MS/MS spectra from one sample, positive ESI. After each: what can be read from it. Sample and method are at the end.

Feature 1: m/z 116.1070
- 58.065 | 276 C3H8N+ (loss of C3H6O)
- 60.045 | 53 C2H6NO+ (loss of C4H8)
- 98.097 | 999 C6H12N+ (loss of H2O)
- 99.100 | 474
- 100.076 | 252 C5H10NO+ (loss of CH4)
- 100.113 | 744
Identity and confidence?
Composition C6H14NO+; not identified further. Estimated probability 1.00. It comes off at 10.8 min.

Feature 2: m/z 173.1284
- 68.024 | 74
- 72.081 | 72 C4H10N+
- 72.911 | 71
- 86.084 | 351
- 87.092 | 513 C4H11N2+ (loss of C4H6O2)
- 88.030 | 76
- 100.112 | 304 C6H14N+ (loss of C2H3NO2)
- 111.044 | 85
- 112.075 | 90 C6H10NO+ (loss of C2H7NO)
- 114.091 | 784 C6H12NO+ (loss of C2H5NO)
- 120.024 | 194
- 128.107 | 85 C7H14NO+ (loss of CH3NO)
- 128.143 | 200
- 136.006 | 106
- 138.092 | 100 C8H12NO+ (loss of H2O + NH3)
- 155.070 | 433
- 155.118 | 999 C8H15N2O+ (loss of H2O)
- 156.102 | 193 C8H14NO2+ (loss of NH3)
Which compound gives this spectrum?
C8H17N2O2+; most likely C8H16N2O2 as [M+H]+. No structure assigned. Estimated probability 0.82. It comes off at 14.0 min.

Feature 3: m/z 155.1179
- 111.092 | 32
- 112.076 | 999 C6H10NO+ (loss of C2H5N)
- 114.091 | 325 C6H12NO+ (loss of C2H3N)
- 120.024 | 98
- 137.107 | 392 C8H13N2+ (loss of H2O)
- 138.092 | 47 C8H12NO+ (loss of NH3)
Identity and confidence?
Composition C8H15N2O+; not identified further. Estimated probability 1.00. It comes off at 12.5 min.

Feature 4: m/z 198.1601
- 111.092 | 91 C6H11N2+ (loss of C4H9NO)
- 153.102 | 60 C8H13N2O+ (loss of C2H7N)
- 154.134 | 36
- 155.118 | 206 C8H15N2O+ (loss of C2H5N)
- 156.077 | 185
- 164.071 | 38
- 169.930 | 41
- 180.113 | 72
- 180.150 | 999 C10H18N3+ (loss of H2O)
- 181.097 | 935
What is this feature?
Composition C10H20N3O+; not identified further. Estimated probability 0.96. It comes off at 10.9 min.

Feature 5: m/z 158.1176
- 100.076 | 41 C5H10NO+ (loss of C3H6O)
- 113.060 | 102 C6H9O2+ (loss of C2H7N)
- 114.091 | 458 C6H12NO+ (loss of C2H4O)
- 140.107 | 999 C8H14NO+ (loss of H2O)
- 141.091 | 42 C8H13O2+ (loss of NH3)
Which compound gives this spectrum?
C8H16NO2+; most likely C8H15NO2 as [M+H]+. No structure assigned. Estimated probability 0.89. It comes off at 14.0 min.

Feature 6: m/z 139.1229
- 55.033 | 54
- 58.019 | 52
- 74.060 | 59
- 80.073 | 61
- 98.096 | 999 C6H12N+ (loss of C2H3N)
- 99.024 | 66
- 100.869 | 58
- 110.981 | 63
- 111.092 | 867 C6H11N2+ (loss of C2H4)
- 120.024 | 349
- 124.836 | 56
- 124.996 | 63
- 136.006 | 79
- 139.123 | 652 precursor
Annotation?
Composition C8H15N2+; not identified further. Estimated probability 0.97. It comes off at 12.3 min.

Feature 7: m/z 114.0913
- 55.969 | 54
- 57.933 | 49
- 58.006 | 55
- 69.078 | 61
- 70.911 | 50
- 72.081 | 999 C4H10N+ (loss of C2H2O)
- 86.060 | 82 C4H8NO+ (loss of C2H4)
- 96.081 | 160 C6H10N+ (loss of H2O)
- 97.084 | 75
Which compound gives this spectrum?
C6H12NO+; most likely C6H11NO as [M+H]+. No structure assigned. Estimated probability 0.94. It comes off at 18.6 min.

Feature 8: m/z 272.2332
- 120.024 | 127
- 128.143 | 999 C8H18N+
- 145.170 | 118 C8H21N2+
- 210.149 | 53
- 226.928 | 36
- 237.196 | 419 C14H25N2O+ (loss of H2O + NH3)
- 254.223 | 136 C14H28N3O+ (loss of H2O)
- 254.877 | 38
- 255.170 | 53
- 255.207 | 770 C14H27N2O2+ (loss of NH3)
- 272.233 | 209 precursor
What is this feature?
Composition C14H30N3O2+; not identified further. Estimated probability 0.96. It comes off at 11.9 min.

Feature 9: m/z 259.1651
- 96.081 | 102 C6H10N+
- 98.096 | 264 C6H12N+
- 99.044 | 87 C5H7O2+
- 100.112 | 201 C6H14N+
- 113.107 | 105 C6H13N2+
- 114.091 | 444 C6H12NO+
- 120.024 | 140
- 131.118 | 118 C6H15N2O+
- 156.138 | 205 C9H18NO+
- 180.138 | 218 C11H18NO+ (loss of CH5NO3)
- 187.144 | 133 C9H19N2O2+ (loss of C3H4O2)
- 205.134 | 159 C12H17N2O+ (loss of 3 H2O)
- 214.144 | 395 C11H20NO3+ (loss of CH3NO)
- 223.144 | 623 C12H19N2O2+ (loss of 2 H2O)
- 224.128 | 129 C12H18NO3+ (loss of H2O + NH3)
- 225.160 | 201
- 241.155 | 835 C12H21N2O3+ (loss of H2O)
- 242.139 | 999 C12H20NO4+ (loss of NH3)
What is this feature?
C12H23N2O4+; most likely C12H22N2O4 as [M+H]+. No structure assigned. Estimated probability 0.92. It comes off at 13.0 min.

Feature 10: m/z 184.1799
- 96.081 | 482 C6H10N+ (loss of C4H12N2)
- 98.096 | 250 C6H12N+ (loss of C4H10N2)
- 105.033 | 42
- 120.024 | 58
- 125.107 | 544 C7H13N2+ (loss of C3H9N)
- 126.128 | 165 C8H16N+ (loss of C2H6N2)
- 139.123 | 999 C8H15N2+ (loss of C2H7N)
- 166.959 | 60
- 167.082 | 72
- 167.118 | 123
- 167.154 | 317 C10H19N2+ (loss of NH3)
- 184.181 | 44 precursor
Annotation?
Ion formula probably C10H22N3+. Estimated probability 0.82. It comes off at 10.7 min.

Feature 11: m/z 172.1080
- 58.065 | 38
- 66.958 | 39
- 87.092 | 113 C4H11N2+ (loss of C3H3NO2)
- 112.075 | 48 C6H10NO+ (loss of CH4N2O)
- 112.112 | 131
- 115.069 | 40
- 120.024 | 260
- 123.121 | 44
- 127.087 | 164 C6H11N2O+ (loss of CH3NO)
- 128.082 | 999 C5H10N3O+ (loss of C2H4O)
- 129.066 | 118 C5H9N2O2+ (loss of C2H5N)
- 136.006 | 46
- 140.077 | 43
- 154.123 | 74
- 154.133 | 79
- 155.053 | 112
- 155.082 | 119 C7H11N2O2+ (loss of NH3)
- 155.118 | 325
Best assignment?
C7H14N3O2+; most likely C7H13N3O2 as [M+H]+. No structure assigned. Estimated probability 0.93. It comes off at 11.5 min.

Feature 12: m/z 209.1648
- 82.065 | 23
- 83.085 | 38 C6H11+
- 84.081 | 24
- 96.081 | 34 C6H10N+
- 100.112 | 638 C6H14N+
- 110.060 | 84 C6H8NO+ (loss of C6H13N)
- 122.060 | 20
- 127.087 | 407 C6H11N2O+ (loss of C6H10)
- 139.087 | 639 C7H11N2O+ (loss of C5H10)
- 192.138 | 61 C12H18NO+ (loss of NH3)
- 209.165 | 999 precursor
What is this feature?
C12H21N2O+; most likely C12H20N2O as [M+H]+. No structure assigned. Estimated probability 0.92. It comes off at 12.9 min.

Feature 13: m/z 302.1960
- 123.117 | 999 C9H15+
- 128.107 | 122 C7H14NO+
- 184.170 | 249 C11H22NO+
- 202.107 | 125 C9H16NO4+
- 241.144 | 264 C13H21O4+ (loss of C2H7NO)
- 246.134 | 44 C11H20NO5+ (loss of C4H8)
What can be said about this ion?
C15H28NO5+; most likely C15H27NO5 as [M+H]+. No structure assigned. Class: Fatty Acyls. Estimated probability 0.92. It comes off at 12.4 min.
Candidates for C15H27NO5 [M+H]+, with the chance of each: CC1(C)CC(OC(=O)CCC(=O)O)CC(C)(C)N1CCO: 0.15 | CC1(C)CC(O)CC(C)(C)N1CCOC(=O)CCC(=O)O: 0.08 | CCON1C(C)(C)CC(OC(=O)CCC(=O)O)CC1(C)C: 0.04 | CC(O)N1C(C)(C)CC(OC(=O)CCC(=O)O)CC1(C)C: 0.04 | other: 0.69

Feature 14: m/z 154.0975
- 84.081 | 201 C5H10N+ (loss of C2H2N2O)
- 111.092 | 239 C6H11N2+ (loss of HNCO)
- 126.103 | 111 C6H12N3+ (loss of CO)
- 127.087 | 81 C6H11N2O+ (loss of HCN)
- 137.071 | 999 C7H9N2O+ (loss of NH3)
Identity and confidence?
Composition C7H12N3O+; not identified further. Estimated probability 1.00. It comes off at 14.9 min.

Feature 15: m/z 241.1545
- 100.112 | 34
- 114.091 | 101 C6H12NO+
- 143.118 | 77 C7H15N2O+ (loss of C5H6O2)
- 197.165 | 31
- 205.133 | 79 C12H17N2O+ (loss of 2 H2O)
- 222.959 | 32
- 222.993 | 95
- 223.144 | 999 C12H19N2O2+ (loss of H2O)
- 223.977 | 49
- 224.128 | 231 C12H18NO3+ (loss of NH3)
Which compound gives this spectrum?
C12H21N2O3+; most likely C12H20N2O3 as [M+H]+. No structure assigned. Estimated probability 0.85. It comes off at 12.9 min.

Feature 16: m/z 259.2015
- 100.112 | 175 C6H14N+
- 117.139 | 41 C6H17N2+
- 209.165 | 999 C12H21N2O+ (loss of CH6O2)
- 210.149 | 135 C12H20NO2+ (loss of CH7NO)
- 227.175 | 548 C12H23N2O2+ (loss of CH4O)
- 242.175 | 47 C13H24NO3+ (loss of NH3)
What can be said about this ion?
C13H27N2O3+; most likely C13H26N2O3 as [M+H]+. No structure assigned. Class: Fatty Acyls. Estimated probability 0.95. It comes off at 16.7 min.
Candidates for C13H26N2O3 [M+H]+, with the chance of each: methyl 6-(6-aminohexylamino)-6-oxohexanoate, COC(=O)CCCCC(=O)NCCCCCCN: 0.47 | 7-(6-aminohexylamino)-7-oxoheptanoic acid, NCCCCCCNC(=O)CCCCCC(=O)O: 0.09 | other: 0.44

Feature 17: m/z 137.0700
- 81.045 | 50 C4H5N2+ (loss of C3H4O)
- 82.065 | 110 C5H8N+ (loss of C2HNO)
- 92.049 | 66 C6H6N+ (loss of CH3NO)
- 109.040 | 212 C5H5N2O+ (loss of C2H4)
- 109.076 | 444 C6H9N2+ (loss of CO)
- 110.060 | 999 C6H8NO+ (loss of HCN)
- 110.071 | 125
What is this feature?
Composition C7H9N2O+; not identified further. Estimated probability 1.00. It comes off at 14.7 min.

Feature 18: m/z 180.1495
- 109.076 | 52 C6H9N2+ (loss of C4H9N)
- 113.071 | 197
- 122.096 | 90 C8H12N+ (loss of C2H6N2)
- 135.092 | 35
- 137.107 | 999 C8H13N2+ (loss of C2H5N)
- 139.087 | 52
- 139.123 | 138 C8H15N2+ (loss of C2H3N)
- 163.087 | 217
- 163.123 | 874 C10H15N2+ (loss of NH3)
- 180.150 | 715 precursor
Best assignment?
Composition C10H18N3+; not identified further. Estimated probability 1.00. It comes off at 11.0 min.

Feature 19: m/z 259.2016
- 100.112 | 174 C6H14N+
- 117.139 | 45 C6H17N2+
- 209.165 | 999 C12H21N2O+ (loss of CH6O2)
- 210.149 | 132 C12H20NO2+ (loss of CH7NO)
- 227.175 | 543 C12H23N2O2+ (loss of CH4O)
- 242.175 | 48 C13H24NO3+ (loss of NH3)
- 259.202 | 33 precursor
What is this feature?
C13H27N2O3+; most likely C13H26N2O3 as [M+H]+. No structure assigned. Class: Fatty Acyls. Estimated probability 0.95. It comes off at 16.1 min.
Candidates for C13H26N2O3 [M+H]+, with the chance of each: methyl 6-(6-aminohexylamino)-6-oxohexanoate, COC(=O)CCCCC(=O)NCCCCCCN: 0.47 | 7-(6-aminohexylamino)-7-oxoheptanoic acid, NCCCCCCNC(=O)CCCCCC(=O)O: 0.09 | other: 0.44

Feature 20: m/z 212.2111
- 96.081 | 107 C6H10N+
- 126.128 | 388 C8H16N+ (loss of C4H10N2)
- 167.154 | 999 C10H19N2+ (loss of C2H7N)
- 212.212 | 154 precursor
What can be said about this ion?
C12H26N3+; most likely C12H25N3 as [M+H]+. No structure assigned. Estimated probability 0.97. It comes off at 10.7 min.

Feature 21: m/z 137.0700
- 81.045 | 34
- 82.029 | 36
- 82.065 | 112 C5H8N+ (loss of C2HNO)
- 92.049 | 82 C6H6N+ (loss of CH3NO)
- 109.040 | 201 C5H5N2O+ (loss of C2H4)
- 109.076 | 370 C6H9N2+ (loss of CO)
- 110.060 | 999 C6H8NO+ (loss of HCN)
What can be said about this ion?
Composition C7H9N2O+; not identified further. Estimated probability 1.00. It comes off at 15.2 min.

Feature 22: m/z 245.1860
- 100.112 | 177 C6H14N+
- 117.139 | 73 C6H17N2+
- 209.165 | 999 C12H21N2O+ (loss of 2 H2O)
- 210.149 | 74 C12H20NO2+ (loss of H2O + NH3)
- 227.175 | 521 C12H23N2O2+ (loss of H2O)
- 245.186 | 38 precursor
Annotation?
C12H25N2O3+; most likely C12H24N2O3 as [M+H]+. No structure assigned. Estimated probability 0.97. It comes off at 12.0 min.
Candidates for C12H24N2O3 [M+H]+, with the chance of each: 6-(6-aminohexylamino)-6-oxohexanoic acid, NCCCCCCNC(=O)CCCCC(=O)O (in silico): 0.14 | other: 0.86

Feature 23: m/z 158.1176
- 100.076 | 54 C5H10NO+ (loss of C3H6O)
- 106.992 | 36
- 113.060 | 102 C6H9O2+ (loss of C2H7N)
- 114.091 | 444 C6H12NO+ (loss of C2H4O)
- 116.976 | 42
- 140.107 | 999 C8H14NO+ (loss of H2O)
- 141.091 | 44 C8H13O2+ (loss of NH3)
What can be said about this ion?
C8H16NO2+; most likely C8H15NO2 as [M+H]+. No structure assigned. Estimated probability 0.89. It comes off at 13.5 min.

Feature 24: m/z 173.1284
- 70.065 | 127 C4H8N+
- 87.092 | 999 C4H11N2+ (loss of C4H6O2)
- 100.112 | 127 C6H14N+ (loss of C2H3NO2)
- 114.091 | 82 C6H12NO+ (loss of C2H5NO)
- 120.024 | 38
- 128.143 | 48
- 155.070 | 93
- 155.118 | 492 C8H15N2O+ (loss of H2O)
What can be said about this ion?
C8H17N2O2+; most likely C8H16N2O2 as [M+H]+. No structure assigned. Estimated probability 0.93. It comes off at 12.3 min.

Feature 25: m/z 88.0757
- 54.971 | 55
- 59.974 | 44
- 62.038 | 44
- 68.887 | 59
- 68.951 | 50
- 70.065 | 960 C4H8N+ (loss of H2O)
- 71.049 | 156 C4H7O+ (loss of NH3)
- 72.044 | 999 C3H6NO+ (loss of CH4)
- 76.987 | 44
- 80.932 | 50
Identity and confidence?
Composition C4H10NO+; not identified further. Estimated probability 0.91. It comes off at 10.9 min.
Candidates for C4H9NO [M+H]+, with the chance of each: Dimethylacetamide, CC(=O)N(C)C: 0.14 | Isobutyramide, CC(C)C(N)=O: 0.13 | 1-amino-2-methylcyclopropan-1-ol, CC1CC1(N)O: 0.07 | 2-amino-2-methylcyclopropan-1-ol, CC1(N)CC1O: 0.05 | Butyramide, CCCC(N)=O: 0.03 | other: 0.58

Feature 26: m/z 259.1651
- 100.112 | 35
- 114.091 | 176 C6H12NO+
- 128.071 | 73 C6H10NO2+
- 209.165 | 55
- 223.144 | 44 C12H19N2O2+ (loss of 2 H2O)
- 224.128 | 45 C12H18NO3+ (loss of H2O + NH3)
- 227.175 | 40
- 241.155 | 117 C12H21N2O3+ (loss of H2O)
- 242.139 | 999 C12H20NO4+ (loss of NH3)
What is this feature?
C12H23N2O4+; most likely C12H22N2O4 as [M+H]+. No structure assigned. Estimated probability 0.93. It comes off at 13.6 min.
Candidates for C12H22N2O4 [M+H]+, with the chance of each: NC(=O)CCCCC(=O)NCCCCCC(=O)O (in silico): 0.12 | other: 0.88

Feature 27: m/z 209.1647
- 83.085 | 32
- 84.081 | 32
- 96.081 | 65 C6H10N+
- 100.112 | 846 C6H14N+
- 110.060 | 109 C6H8NO+ (loss of C6H13N)
- 127.087 | 636 C6H11N2O+ (loss of C6H10)
- 139.087 | 999 C7H11N2O+ (loss of C5H10)
- 192.138 | 85 C12H18NO+ (loss of NH3)
- 209.165 | 571 precursor
What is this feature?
C12H21N2O+; most likely C12H20N2O as [M+H]+. No structure assigned. Estimated probability 0.92. It comes off at 12.4 min.

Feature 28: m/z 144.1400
- 72.081 | 795 C4H10N+ (loss of C4H8O)
- 74.096 | 278 C4H12N+ (loss of C4H6O)
- 84.081 | 43 C5H10N+ (loss of C3H8O)
- 86.096 | 51 C5H12N+ (loss of C3H6O)
- 98.096 | 999 C6H12N+ (loss of C2H6O)
- 100.112 | 922 C6H14N+ (loss of C2H4O)
- 116.107 | 364 C6H14NO+ (loss of C2H4)
- 120.024 | 163
- 126.092 | 32
- 126.128 | 349 C8H16N+ (loss of H2O)
- 129.115 | 42
- 144.138 | 218 precursor
Best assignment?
C8H18NO+; most likely C8H17NO as [M+H]+. No structure assigned. Estimated probability 0.91. It comes off at 10.9 min.

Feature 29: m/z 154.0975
- 84.081 | 190 C5H10N+ (loss of C2H2N2O)
- 111.092 | 255 C6H11N2+ (loss of HNCO)
- 126.103 | 115 C6H12N3+ (loss of CO)
- 127.087 | 85 C6H11N2O+ (loss of HCN)
- 137.071 | 999 C7H9N2O+ (loss of NH3)
Which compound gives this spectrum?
Composition C7H12N3O+; not identified further. Estimated probability 1.00. It comes off at 14.3 min.

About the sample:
Source given for the study: environmental samples
Acquired on: LTQ Orbitrap Velos Pro
Study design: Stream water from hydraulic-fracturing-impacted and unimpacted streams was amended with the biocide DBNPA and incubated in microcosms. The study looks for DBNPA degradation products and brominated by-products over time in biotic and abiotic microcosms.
Microcosm type: abiotic
Time: day 21
Treatment: DBNPA biocide
Material: stream water
Setting: Laurel stream
Health: hydraulic fracturing impacted
Study: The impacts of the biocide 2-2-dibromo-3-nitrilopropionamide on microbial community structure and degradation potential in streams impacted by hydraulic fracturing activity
